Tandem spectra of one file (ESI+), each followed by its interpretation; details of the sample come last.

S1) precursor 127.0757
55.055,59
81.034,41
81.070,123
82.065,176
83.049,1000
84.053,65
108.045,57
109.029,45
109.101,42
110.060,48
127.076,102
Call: Ion formula C7H11O2+; adduct and structure open. (p = 1.00). It comes off at 199 s.
Annotated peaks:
  55.055 = C4H7+
  81.034 = C5H5O+
  81.070 = C6H9+
  83.049 = C5H7O+
  127.076 = C7H11O2+ (precursor)

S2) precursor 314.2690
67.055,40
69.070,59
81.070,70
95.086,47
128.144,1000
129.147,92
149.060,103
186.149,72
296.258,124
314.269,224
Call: Ion formula C18H36NO3+; adduct and structure open. (p = 0.99). It comes off at 234 s.
Annotated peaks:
  67.055 = C5H7+
  69.070 = C5H9+
  81.070 = C6H9+
  95.086 = C7H11+
  128.144 = C8H18N+
  186.149 = C10H20NO2+
  296.258 = C18H34NO2+
  314.269 = C18H36NO3+ (precursor)

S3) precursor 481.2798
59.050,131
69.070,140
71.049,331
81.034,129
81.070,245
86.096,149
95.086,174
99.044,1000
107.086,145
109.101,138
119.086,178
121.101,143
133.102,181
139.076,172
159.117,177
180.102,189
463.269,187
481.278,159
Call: Precursor ion composition C26H41O8+; no structure assigned. It comes off at 215 s.
Annotated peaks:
  59.050 = C3H7O+
  69.070 = C5H9+
  71.049 = C4H7O+
  81.034 = C5H5O+
  81.070 = C6H9+
  95.086 = C7H11+
  99.044 = C5H7O2+
  107.086 = C8H11+
  109.101 = C8H13+
  119.086 = C9H11+
  121.101 = C9H13+
  133.102 = C10H13+
  139.076 = C8H11O2+
  159.117 = C12H15+
  463.269 = C26H39O7+
  481.278 = C26H41O8+ (precursor)

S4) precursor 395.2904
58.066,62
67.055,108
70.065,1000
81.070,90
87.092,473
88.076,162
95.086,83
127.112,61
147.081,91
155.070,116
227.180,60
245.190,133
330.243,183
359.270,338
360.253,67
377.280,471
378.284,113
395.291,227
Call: C22H39N2O4+; most likely C22H38N2O4 as [M+H]+. No structure assigned. (p = 0.82). It comes off at 232 s.
Annotated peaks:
  58.066 = C3H8N+
  67.055 = C5H7+
  70.065 = C4H8N+
  81.070 = C6H9+
  87.092 = C4H11N2+
  88.076 = C4H10NO+
  95.086 = C7H11+
  127.112 = C8H15O+
  147.081 = C10H11O+
  155.070 = C8H11O3+
  245.190 = C17H25O+
  330.243 = C21H32NO2+
  359.270 = C22H35N2O2+
  360.253 = C22H34NO3+
  377.280 = C22H37N2O3+
  395.291 = C22H39N2O4+ (precursor)

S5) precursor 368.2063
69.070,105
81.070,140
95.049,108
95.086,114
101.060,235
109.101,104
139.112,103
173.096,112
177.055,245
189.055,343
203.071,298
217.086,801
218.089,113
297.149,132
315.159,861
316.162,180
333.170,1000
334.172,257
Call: C19H30NO6+; most likely C19H26O6 as [M+NH4]+. No structure assigned. (p = 0.96). It comes off at 230 s.
Annotated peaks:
  69.070 = C5H9+
  81.070 = C6H9+
  95.049 = C6H7O+
  95.086 = C7H11+
  101.060 = C5H9O2+
  109.101 = C8H13+
  139.112 = C9H15O+
  173.096 = C12H13O+
  177.055 = C10H9O3+
  189.055 = C11H9O3+
  297.149 = C19H21O3+
  315.159 = C19H23O4+
  333.170 = C19H25O5+

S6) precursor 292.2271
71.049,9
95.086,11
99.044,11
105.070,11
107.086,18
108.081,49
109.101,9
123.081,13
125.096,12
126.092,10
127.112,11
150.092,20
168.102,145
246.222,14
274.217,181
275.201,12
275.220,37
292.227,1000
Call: C18H30NO2+; most likely C18H29NO2 as [M+H]+. No structure assigned. (p = 0.78). It comes off at 211 s.
Annotated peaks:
  71.049 = C4H7O+
  95.086 = C7H11+
  99.044 = C5H7O2+
  105.070 = C8H9+
  107.086 = C8H11+
  108.081 = C7H10N+
  109.101 = C8H13+
  123.081 = C8H11O+
  125.096 = C8H13O+
  126.092 = C7H12NO+
  127.112 = C8H15O+
  150.092 = C9H12NO+
  168.102 = C9H14NO2+
  246.222 = C17H28N+
  274.217 = C18H28NO+
  275.201 = C18H27O2+
  292.227 = C18H30NO2+ (precursor)

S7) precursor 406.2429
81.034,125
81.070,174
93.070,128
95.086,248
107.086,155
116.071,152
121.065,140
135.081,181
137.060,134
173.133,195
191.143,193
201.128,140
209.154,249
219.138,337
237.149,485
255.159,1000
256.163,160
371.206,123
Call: C19H36NO8+; most likely C19H32O8 as [M+NH4]+. No structure assigned. (p = 0.93). It comes off at 223 s.
Annotated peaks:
  81.034 = C5H5O+
  81.070 = C6H9+
  93.070 = C7H9+
  95.086 = C7H11+
  107.086 = C8H11+
  121.065 = C8H9O+
  135.081 = C9H11O+
  137.060 = C8H9O2+
  173.133 = C13H17+
  191.143 = C13H19O+
  201.128 = C14H17O+
  209.154 = C13H21O2+
  219.138 = C14H19O2+
  255.159 = C14H23O4+
  371.206 = C19H31O7+

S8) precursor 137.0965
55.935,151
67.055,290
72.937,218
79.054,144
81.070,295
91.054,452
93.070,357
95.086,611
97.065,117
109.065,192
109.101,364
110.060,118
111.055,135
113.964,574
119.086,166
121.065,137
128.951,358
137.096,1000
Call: Ion formula C9H13O+; adduct and structure open. (p = 1.00). It comes off at 209 s.
Annotated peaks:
  67.055 = C5H7+
  79.054 = C6H7+
  81.070 = C6H9+
  91.054 = C7H7+
  93.070 = C7H9+
  95.086 = C7H11+
  97.065 = C6H9O+
  109.065 = C7H9O+
  109.101 = C8H13+
  119.086 = C9H11+
  121.065 = C8H9O+
  137.096 = C9H13O+ (precursor)

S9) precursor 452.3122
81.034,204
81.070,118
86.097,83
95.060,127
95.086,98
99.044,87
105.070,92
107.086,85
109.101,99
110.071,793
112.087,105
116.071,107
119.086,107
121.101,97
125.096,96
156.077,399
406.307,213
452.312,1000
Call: C24H42N3O5+; most likely C24H41N3O5 as [M+H]+. No structure assigned. (p = 0.80). It comes off at 216 s.
Annotated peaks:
  81.034 = C5H5O+
  81.070 = C6H9+
  86.097 = C5H12N+
  95.060 = C5H7N2+
  95.086 = C7H11+
  99.044 = C5H7O2+
  105.070 = C8H9+
  107.086 = C8H11+
  109.101 = C8H13+
  110.071 = C5H8N3+
  112.087 = C5H10N3+
  116.071 = C5H10NO2+
  119.086 = C9H11+
  121.101 = C9H13+
  125.096 = C8H13O+
  156.077 = C6H10N3O2+
  406.307 = C23H40N3O3+
  452.312 = C24H42N3O5+ (precursor)

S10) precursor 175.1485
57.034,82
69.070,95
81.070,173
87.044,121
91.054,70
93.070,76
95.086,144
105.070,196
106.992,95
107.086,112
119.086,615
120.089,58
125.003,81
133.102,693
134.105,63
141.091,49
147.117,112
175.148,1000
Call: Ion formula C13H19+; adduct and structure open. (p = 1.00). It comes off at 220 s.
Annotated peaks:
  69.070 = C5H9+
  81.070 = C6H9+
  91.054 = C7H7+
  93.070 = C7H9+
  95.086 = C7H11+
  105.070 = C8H9+
  107.086 = C8H11+
  119.086 = C9H11+
  133.102 = C10H13+
  147.117 = C11H15+
  175.148 = C13H19+ (precursor)

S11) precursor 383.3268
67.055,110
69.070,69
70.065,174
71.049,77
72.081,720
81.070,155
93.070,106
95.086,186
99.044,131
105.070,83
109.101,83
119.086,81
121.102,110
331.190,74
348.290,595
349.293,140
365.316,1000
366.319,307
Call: C22H43N2O3+; most likely C22H42N2O3 as [M+H]+. No structure assigned. (p = 0.79). It comes off at 238 s.
Annotated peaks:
  67.055 = C5H7+
  69.070 = C5H9+
  70.065 = C4H8N+
  71.049 = C4H7O+
  72.081 = C4H10N+
  81.070 = C6H9+
  93.070 = C7H9+
  95.086 = C7H11+
  99.044 = C5H7O2+
  105.070 = C8H9+
  109.101 = C8H13+
  119.086 = C9H11+
  121.102 = C9H13+
  348.290 = C22H38NO2+
  365.316 = C22H41N2O2+

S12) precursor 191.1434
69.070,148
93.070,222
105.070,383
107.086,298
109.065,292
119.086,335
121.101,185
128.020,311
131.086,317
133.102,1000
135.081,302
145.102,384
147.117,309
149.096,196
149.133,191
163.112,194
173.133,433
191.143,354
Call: Ion formula C13H19O+; adduct and structure open. (p = 1.00). It comes off at 198 s.
Annotated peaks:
  69.070 = C5H9+
  93.070 = C7H9+
  105.070 = C8H9+
  107.086 = C8H11+
  109.065 = C7H9O+
  119.086 = C9H11+
  121.101 = C9H13+
  131.086 = C10H11+
  133.102 = C10H13+
  135.081 = C9H11O+
  145.102 = C11H13+
  147.117 = C11H15+
  149.096 = C10H13O+
  149.133 = C11H17+
  163.112 = C11H15O+
  173.133 = C13H17+
  191.143 = C13H19O+ (precursor)

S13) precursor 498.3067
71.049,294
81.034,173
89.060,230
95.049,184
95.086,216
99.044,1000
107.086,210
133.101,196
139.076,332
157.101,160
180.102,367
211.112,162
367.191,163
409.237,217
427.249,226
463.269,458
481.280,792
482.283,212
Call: Best ion formula, uncertain: C26H44NO8+. (p = 0.81). It comes off at 215 s.
Annotated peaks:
  71.049 = C4H7O+
  81.034 = C5H5O+
  89.060 = C4H9O2+
  95.049 = C6H7O+
  95.086 = C7H11+
  99.044 = C5H7O2+
  107.086 = C8H11+
  133.101 = C10H13+
  139.076 = C8H11O2+
  157.101 = C12H13+
  180.102 = C10H14NO2+
  211.112 = C15H15O+
  367.191 = C23H27O4+
  409.237 = C26H33O4+
  427.249 = C26H35O5+
  463.269 = C26H39O7+
  481.280 = C26H41O8+

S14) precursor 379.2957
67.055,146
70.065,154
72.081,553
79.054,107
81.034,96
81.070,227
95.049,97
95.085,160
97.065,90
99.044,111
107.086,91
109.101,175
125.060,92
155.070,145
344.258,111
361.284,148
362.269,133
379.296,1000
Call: C22H39N2O3+; most likely C22H38N2O3 as [M+H]+. No structure assigned. (p = 0.84). It comes off at 233 s.
Annotated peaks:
  67.055 = C5H7+
  70.065 = C4H8N+
  72.081 = C4H10N+
  79.054 = C6H7+
  81.034 = C5H5O+
  81.070 = C6H9+
  95.049 = C6H7O+
  95.085 = C7H11+
  97.065 = C6H9O+
  99.044 = C5H7O2+
  107.086 = C8H11+
  109.101 = C8H13+
  125.060 = C7H9O2+
  155.070 = C8H11O3+
  344.258 = C22H34NO2+
  361.284 = C22H37N2O2+
  362.269 = C22H36NO3+
  379.296 = C22H39N2O3+ (precursor)

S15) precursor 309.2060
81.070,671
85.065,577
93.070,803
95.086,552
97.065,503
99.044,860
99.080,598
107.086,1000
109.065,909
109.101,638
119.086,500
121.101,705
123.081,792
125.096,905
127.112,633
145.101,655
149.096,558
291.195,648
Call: Ion formula C18H29O4+; adduct and structure open. (p = 1.00). It comes off at 198 s.
Annotated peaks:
  81.070 = C6H9+
  85.065 = C5H9O+
  93.070 = C7H9+
  95.086 = C7H11+
  97.065 = C6H9O+
  99.044 = C5H7O2+
  99.080 = C6H11O+
  107.086 = C8H11+
  109.065 = C7H9O+
  109.101 = C8H13+
  119.086 = C9H11+
  121.101 = C9H13+
  123.081 = C8H11O+
  125.096 = C8H13O+
  127.112 = C8H15O+
  145.101 = C11H13+
  149.096 = C10H13O+
  291.195 = C18H27O3+

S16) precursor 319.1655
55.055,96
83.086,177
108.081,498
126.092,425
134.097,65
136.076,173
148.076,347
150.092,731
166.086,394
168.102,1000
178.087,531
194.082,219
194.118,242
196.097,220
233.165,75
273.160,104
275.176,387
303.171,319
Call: Best ion formula, uncertain: C17H23N2O4+. (p = 0.72). It comes off at 196 s.
Annotated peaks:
  55.055 = C4H7+
  83.086 = C6H11+
  108.081 = C7H10N+
  126.092 = C7H12NO+
  134.097 = C9H12N+
  136.076 = C8H10NO+
  148.076 = C9H10NO+
  150.092 = C9H12NO+
  166.086 = C9H12NO2+
  168.102 = C9H14NO2+
  178.087 = C10H12NO2+
  194.082 = C10H12NO3+
  194.118 = C11H16NO2+
  196.097 = C10H14NO3+
  233.165 = C14H21N2O+
  273.160 = C16H21N2O2+
  275.176 = C16H23N2O2+

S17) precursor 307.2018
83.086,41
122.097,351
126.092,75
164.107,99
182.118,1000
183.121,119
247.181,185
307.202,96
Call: Best ion formula, uncertain: C17H27N2O3+. (p = 0.51). It comes off at 218 s.
Annotated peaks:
  83.086 = C6H11+
  122.097 = C8H12N+
  126.092 = C7H12NO+
  164.107 = C10H14NO+
  182.118 = C10H16NO2+
  247.181 = C15H23N2O+
  307.202 = C17H27N2O3+ (precursor)

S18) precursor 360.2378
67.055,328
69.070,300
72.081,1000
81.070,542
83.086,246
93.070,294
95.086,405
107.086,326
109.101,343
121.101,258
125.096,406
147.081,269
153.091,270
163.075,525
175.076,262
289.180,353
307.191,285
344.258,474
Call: Ion formula C18H34NO6+; adduct and structure open. (p = 0.99). It comes off at 237 s.
Annotated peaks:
  67.055 = C5H7+
  69.070 = C5H9+
  81.070 = C6H9+
  83.086 = C6H11+
  93.070 = C7H9+
  95.086 = C7H11+
  107.086 = C8H11+
  109.101 = C8H13+
  121.101 = C9H13+
  125.096 = C8H13O+
  147.081 = C10H11O+
  153.091 = C9H13O2+
  163.075 = C10H11O2+
  175.076 = C11H11O2+
  289.180 = C18H25O3+
  307.191 = C18H27O4+

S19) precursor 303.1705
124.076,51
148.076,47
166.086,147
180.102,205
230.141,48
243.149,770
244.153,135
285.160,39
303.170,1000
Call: Ion formula C17H23N2O3+; adduct and structure open. Likely class: Tetrapyrroles and derivatives. (p = 0.98). It comes off at 240 s.
Annotated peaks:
  124.076 = C7H10NO+
  148.076 = C9H10NO+
  166.086 = C9H12NO2+
  180.102 = C10H14NO2+
  243.149 = C15H19N2O+
  285.160 = C17H21N2O2+
  303.170 = C17H23N2O3+ (precursor)

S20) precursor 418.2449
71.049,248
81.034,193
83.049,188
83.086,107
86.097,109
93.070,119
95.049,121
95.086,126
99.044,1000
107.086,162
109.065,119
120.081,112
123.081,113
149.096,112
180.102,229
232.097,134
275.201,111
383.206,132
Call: Ion formula C20H36NO8+; adduct and structure open. (p = 0.96). It comes off at 217 s.
Annotated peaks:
  71.049 = C4H7O+
  81.034 = C5H5O+
  83.049 = C5H7O+
  83.086 = C6H11+
  93.070 = C7H9+
  95.049 = C6H7O+
  95.086 = C7H11+
  99.044 = C5H7O2+
  107.086 = C8H11+
  109.065 = C7H9O+
  123.081 = C8H11O+
  149.096 = C10H13O+
  180.102 = C10H14NO2+
  275.201 = C18H27O2+
  383.206 = C20H31O7+

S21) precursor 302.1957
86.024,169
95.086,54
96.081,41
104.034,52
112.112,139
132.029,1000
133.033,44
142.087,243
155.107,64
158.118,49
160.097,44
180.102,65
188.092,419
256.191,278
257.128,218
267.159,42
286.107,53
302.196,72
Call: C15H28NO5+; most likely C15H27NO5 as [M+H]+. No structure assigned. Likely class: Carboxylic acids and derivatives. (p = 0.99). It comes off at 192 s.
Annotated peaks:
  86.024 = C3H4NO2+
  95.086 = C7H11+
  96.081 = C6H10N+
  104.034 = C3H6NO3+
  112.112 = C7H14N+
  132.029 = C4H6NO4+
  142.087 = C7H12NO2+
  155.107 = C9H15O2+
  158.118 = C8H16NO2+
  160.097 = C7H14NO3+
  188.092 = C8H14NO4+
  256.191 = C14H26NO3+
  267.159 = C15H23O4+
  302.196 = C15H28NO5+ (precursor)

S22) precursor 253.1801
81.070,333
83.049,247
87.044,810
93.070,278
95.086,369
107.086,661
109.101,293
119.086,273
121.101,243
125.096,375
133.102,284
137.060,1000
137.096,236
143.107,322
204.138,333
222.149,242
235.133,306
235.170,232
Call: Ion formula C15H25O3+; adduct and structure open. (p = 1.00). It comes off at 217 s.
Annotated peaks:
  81.070 = C6H9+
  83.049 = C5H7O+
  87.044 = C4H7O2+
  93.070 = C7H9+
  95.086 = C7H11+
  107.086 = C8H11+
  109.101 = C8H13+
  119.086 = C9H11+
  121.101 = C9H13+
  125.096 = C8H13O+
  133.102 = C10H13+
  137.060 = C8H9O2+
  137.096 = C9H13O+
  143.107 = C8H15O2+
  235.170 = C15H23O2+

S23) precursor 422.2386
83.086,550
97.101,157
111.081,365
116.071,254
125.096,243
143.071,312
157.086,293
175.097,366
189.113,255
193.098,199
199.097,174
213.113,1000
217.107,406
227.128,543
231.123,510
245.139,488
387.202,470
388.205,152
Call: Ion formula C19H36NO9+; adduct and structure open. Likely class: Glycerolipids. (p = 1.00). It comes off at 217 s.
Annotated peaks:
  83.086 = C6H11+
  97.101 = C7H13+
  111.081 = C7H11O+
  125.096 = C8H13O+
  143.071 = C7H11O3+
  157.086 = C8H13O3+
  175.097 = C8H15O4+
  189.113 = C9H17O4+
  199.097 = C10H15O4+
  213.113 = C11H17O4+
  217.107 = C10H17O5+
  227.128 = C12H19O4+
  231.123 = C11H19O5+
  245.139 = C12H21O5+
  387.202 = C19H31O8+

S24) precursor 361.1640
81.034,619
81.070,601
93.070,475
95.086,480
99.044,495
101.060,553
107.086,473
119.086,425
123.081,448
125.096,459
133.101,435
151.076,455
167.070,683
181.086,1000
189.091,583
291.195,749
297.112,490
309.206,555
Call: Ion formula C20H25O6+; adduct and structure open. (p = 0.99). It comes off at 194 s.
Annotated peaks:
  81.034 = C5H5O+
  81.070 = C6H9+
  93.070 = C7H9+
  95.086 = C7H11+
  99.044 = C5H7O2+
  101.060 = C5H9O2+
  107.086 = C8H11+
  119.086 = C9H11+
  123.081 = C8H11O+
  125.096 = C8H13O+
  133.101 = C10H13+
  151.076 = C9H11O2+
  167.070 = C9H11O3+
  181.086 = C10H13O3+
  189.091 = C12H13O2+
  297.112 = C18H17O4+

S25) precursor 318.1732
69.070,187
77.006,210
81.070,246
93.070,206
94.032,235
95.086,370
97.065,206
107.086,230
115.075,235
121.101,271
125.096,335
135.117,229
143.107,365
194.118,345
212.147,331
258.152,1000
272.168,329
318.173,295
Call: Level 4: C15H27NO4S | [M+H]+. It comes off at 238 s.
Annotated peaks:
  69.070 = C5H9+
  77.006 = C2H5OS+
  81.070 = C6H9+
  93.070 = C7H9+
  94.032 = C2H8NOS+
  95.086 = C7H11+
  97.065 = C6H9O+
  107.086 = C8H11+
  115.075 = C6H11O2+
  121.101 = C9H13+
  125.096 = C8H13O+
  135.117 = C10H15+
  143.107 = C8H15O2+
  194.118 = C11H16NO2+
  212.147 = C12H22NS+
  258.152 = C13H24NO2S+
  272.168 = C14H26NO2S+
  318.173 = C15H28NO4S+ (precursor)

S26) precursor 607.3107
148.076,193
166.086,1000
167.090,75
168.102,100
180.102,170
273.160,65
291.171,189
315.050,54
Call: Ion formula C33H43N4O7+; adduct and structure open. Likely class: Tetrapyrroles and derivatives. (p = 0.97). It comes off at 234 s.
Annotated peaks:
  148.076 = C9H10NO+
  166.086 = C9H12NO2+
  168.102 = C9H14NO2+
  180.102 = C10H14NO2+
  273.160 = C16H21N2O2+
  291.171 = C16H23N2O3+
  315.050 = C16H11O7+

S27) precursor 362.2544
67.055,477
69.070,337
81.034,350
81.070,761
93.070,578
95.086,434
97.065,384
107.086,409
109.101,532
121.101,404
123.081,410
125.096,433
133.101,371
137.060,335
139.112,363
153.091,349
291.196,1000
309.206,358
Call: Ion formula C18H36NO6+; adduct and structure open. (p = 1.00). It comes off at 199 s.
Annotated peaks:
  67.055 = C5H7+
  69.070 = C5H9+
  81.034 = C5H5O+
  81.070 = C6H9+
  93.070 = C7H9+
  95.086 = C7H11+
  97.065 = C6H9O+
  107.086 = C8H11+
  109.101 = C8H13+
  121.101 = C9H13+
  123.081 = C8H11O+
  125.096 = C8H13O+
  133.101 = C10H13+
  137.060 = C8H9O2+
  139.112 = C9H15O+
  153.091 = C9H13O2+
  291.196 = C18H27O3+
  309.206 = C18H29O4+

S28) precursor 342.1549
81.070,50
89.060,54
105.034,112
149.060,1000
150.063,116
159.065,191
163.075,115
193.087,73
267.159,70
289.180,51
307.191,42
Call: C16H24NO7+; most likely C16H20O7 as [M+NH4]+. No structure assigned. Likely class: Benzene and substituted derivatives. (p = 0.96). It comes off at 237 s.
Annotated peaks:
  81.070 = C6H9+
  89.060 = C4H9O2+
  105.034 = C7H5O+
  149.060 = C9H9O2+
  159.065 = C7H11O4+
  163.075 = C10H11O2+
  193.087 = C11H13O3+
  267.159 = C15H23O4+

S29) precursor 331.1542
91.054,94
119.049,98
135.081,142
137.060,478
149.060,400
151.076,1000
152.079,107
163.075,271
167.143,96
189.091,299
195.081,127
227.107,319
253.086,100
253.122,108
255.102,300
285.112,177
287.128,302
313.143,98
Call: Ion formula C19H23O5+; adduct and structure open. (p = 1.00). It comes off at 195 s.
Annotated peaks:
  91.054 = C7H7+
  119.049 = C8H7O+
  135.081 = C9H11O+
  137.060 = C8H9O2+
  149.060 = C9H9O2+
  151.076 = C9H11O2+
  163.075 = C10H11O2+
  167.143 = C11H19O+
  189.091 = C12H13O2+
  195.081 = C14H11O+
  227.107 = C15H15O2+
  253.086 = C16H13O3+
  253.122 = C17H17O2+
  255.102 = C16H15O3+
  285.112 = C17H17O4+
  287.128 = C17H19O4+
  313.143 = C19H21O4+

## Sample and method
Organism: Homo sapiens
Mass spectrometer: Q Exactive
Study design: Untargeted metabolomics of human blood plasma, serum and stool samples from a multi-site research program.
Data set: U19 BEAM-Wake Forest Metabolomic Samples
Tags: Serum, Plasma, Fecal
Accession: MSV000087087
